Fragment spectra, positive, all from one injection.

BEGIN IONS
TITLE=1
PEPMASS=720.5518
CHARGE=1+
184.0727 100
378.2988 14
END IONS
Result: Fragments are those of a phosphatidylcholine. Mass fits PC 31:0, C39H78NO8P, as [M+H]+. Eluted at 1164 s.
Assigned peaks: m/z 378.2988 C23H40NO3+; m/z 184.0727 C5H15NO4P+

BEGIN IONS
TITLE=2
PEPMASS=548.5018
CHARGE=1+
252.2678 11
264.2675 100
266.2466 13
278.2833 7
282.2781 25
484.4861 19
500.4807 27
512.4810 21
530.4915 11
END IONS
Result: Cer 18:1;O2/17:2, C35H65NO3, [M+H]+; ceramide by its class-specific fragments. Eluted at 1223 s.
Assigned peaks: m/z 530.4915 C35H64NO2+ (H2O lost); m/z 512.4810 C35H62NO+ (2 H2O lost); m/z 500.4807 C34H62NO+ (CH4O2 lost); m/z 484.4861 C34H62N+ (CH2O2 + H2O lost); m/z 282.2781 C18H36NO+; m/z 278.2833 C19H36N+; m/z 266.2466 C17H32NO+; m/z 264.2675 C18H34N+; m/z 252.2678 C17H34N+

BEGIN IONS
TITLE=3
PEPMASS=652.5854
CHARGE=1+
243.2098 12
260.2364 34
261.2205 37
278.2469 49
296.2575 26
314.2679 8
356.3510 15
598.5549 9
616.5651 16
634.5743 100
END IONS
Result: Likely formula C40H77NO5 ([M+H]+, ion C40H78NO5+). Eluted at 1234 s.
Assigned peaks: m/z 634.5743 C40H76NO4+ (H2O lost); m/z 616.5651 C40H74NO3+ (2 H2O lost); m/z 598.5549 C40H72NO2+ (3 H2O lost); m/z 356.3510 C22H46NO2+; m/z 314.2679 C18H36NO3+; m/z 296.2575 C18H34NO2+; m/z 278.2469 C18H32NO+; m/z 261.2205 C18H29O+; m/z 260.2364 C18H30N+; m/z 243.2098 C18H27+

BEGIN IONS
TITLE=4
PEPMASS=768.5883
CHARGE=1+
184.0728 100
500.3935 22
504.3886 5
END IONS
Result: [M+H]+ of PC O-36:4, C44H82NO7P (rule-based lipid annotation). Eluted at 1236 s.
Assigned peaks: m/z 184.0728 C5H15NO4P+

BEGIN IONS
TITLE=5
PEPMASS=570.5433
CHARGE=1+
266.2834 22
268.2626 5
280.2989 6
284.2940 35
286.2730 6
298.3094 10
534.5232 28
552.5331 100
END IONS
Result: Likely formula C35H71NO4 ([M+H]+, ion C35H72NO4+). Eluted at 1237 s.
Assigned peaks: m/z 552.5331 C35H70NO3+ (H2O lost); m/z 534.5232 C35H68NO2+ (2 H2O lost); m/z 298.3094 C19H40NO+; m/z 286.2730 C17H36NO2+; m/z 284.2940 C18H38NO+; m/z 280.2989 C19H38N+; m/z 268.2626 C17H34NO+; m/z 266.2834 C18H36N+

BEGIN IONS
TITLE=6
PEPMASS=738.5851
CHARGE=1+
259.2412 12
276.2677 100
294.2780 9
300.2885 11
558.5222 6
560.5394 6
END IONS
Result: Likely formula C43H79NO8 ([M+H]+, ion C43H80NO8+). Eluted at 1240 s.
Assigned peaks: m/z 560.5394 C37H70NO2+ (C6H10O6 lost); m/z 558.5222 C37H68NO2+ (C6H12O6 lost); m/z 300.2885 C18H38NO2+; m/z 294.2780 C19H36NO+; m/z 276.2677 C19H34N+; m/z 259.2412 C19H31+

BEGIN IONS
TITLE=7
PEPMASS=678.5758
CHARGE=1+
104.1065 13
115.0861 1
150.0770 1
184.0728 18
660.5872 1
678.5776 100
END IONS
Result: Likely formula C38H80NO6P ([M+H]+, ion C38H81NO6P+). Class: Glycerophospholipids. Eluted at 1247 s.
Assigned peaks: m/z 678.5776 C38H81NO6P+ (precursor); m/z 184.0728 C5H15NO4P+; m/z 104.1065 C5H14NO+

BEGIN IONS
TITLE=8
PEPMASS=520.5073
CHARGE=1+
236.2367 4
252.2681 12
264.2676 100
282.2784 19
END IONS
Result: Composition C34H66NO2+; not identified further. Eluted at 1274 s.
Assigned peaks: m/z 282.2784 C18H36NO+; m/z 264.2676 C18H34N+; m/z 252.2681 C17H34N+; m/z 236.2367 C16H30N+

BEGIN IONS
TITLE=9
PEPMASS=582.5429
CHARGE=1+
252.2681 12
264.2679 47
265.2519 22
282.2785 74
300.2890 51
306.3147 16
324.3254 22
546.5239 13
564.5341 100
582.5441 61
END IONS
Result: Composition C36H72NO4+; not identified further. Eluted at 1283 s.
Assigned peaks: m/z 582.5441 C36H72NO4+ (precursor); m/z 564.5341 C36H70NO3+ (H2O lost); m/z 546.5239 C36H68NO2+ (2 H2O lost); m/z 324.3254 C21H42NO+; m/z 306.3147 C21H40N+; m/z 300.2890 C18H38NO2+; m/z 282.2785 C18H36NO+; m/z 265.2519 C18H33O+; m/z 264.2679 C18H34N+; m/z 252.2681 C17H34N+

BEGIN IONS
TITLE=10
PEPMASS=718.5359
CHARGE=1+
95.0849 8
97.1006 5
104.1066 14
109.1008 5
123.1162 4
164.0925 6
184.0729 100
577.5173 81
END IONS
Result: Composition C39H77NO8P+; not identified further. Eluted at 1285 s.
Assigned peaks: m/z 577.5173 C37H69O4+ (C2H8NO4P lost); m/z 184.0729 C5H15NO4P+; m/z 123.1162 C9H15+; m/z 109.1008 C8H13+; m/z 104.1066 C5H14NO+; m/z 97.1006 C7H13+; m/z 95.0849 C7H11+

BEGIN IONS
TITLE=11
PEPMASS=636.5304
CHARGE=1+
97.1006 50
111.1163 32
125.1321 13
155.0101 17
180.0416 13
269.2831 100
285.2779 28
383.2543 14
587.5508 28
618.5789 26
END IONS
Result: [M+H]+ of PE O-30:0, C35H74NO6P. Eluted at 1286 s.
Assigned peaks: m/z 383.2543 C18H40O6P+; m/z 285.2779 C18H37O2+; m/z 269.2831 C18H37O+; m/z 180.0416 C5H11NO4P+; m/z 155.0101 C3H8O5P+; m/z 125.1321 C9H17+; m/z 111.1163 C8H15+; m/z 97.1006 C7H13+

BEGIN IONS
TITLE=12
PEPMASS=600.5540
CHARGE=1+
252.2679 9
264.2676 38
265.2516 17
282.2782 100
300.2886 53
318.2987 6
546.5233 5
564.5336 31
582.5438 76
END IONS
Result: Likely formula C36H73NO5 ([M+H]+, ion C36H74NO5+). Eluted at 1288 s.
Assigned peaks: m/z 582.5438 C36H72NO4+ (H2O lost); m/z 564.5336 C36H70NO3+ (2 H2O lost); m/z 546.5233 C36H68NO2+ (3 H2O lost); m/z 318.2987 C18H40NO3+; m/z 300.2886 C18H38NO2+; m/z 282.2782 C18H36NO+; m/z 265.2516 C18H33O+; m/z 264.2676 C18H34N+; m/z 252.2679 C17H34N+

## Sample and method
Source given for the study: soil microbial community
MS platform: LTQ Orbitrap Velos Pro
Treatment: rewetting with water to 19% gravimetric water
Time: 20 min after wet-up
Material: arid grassland soil
Method: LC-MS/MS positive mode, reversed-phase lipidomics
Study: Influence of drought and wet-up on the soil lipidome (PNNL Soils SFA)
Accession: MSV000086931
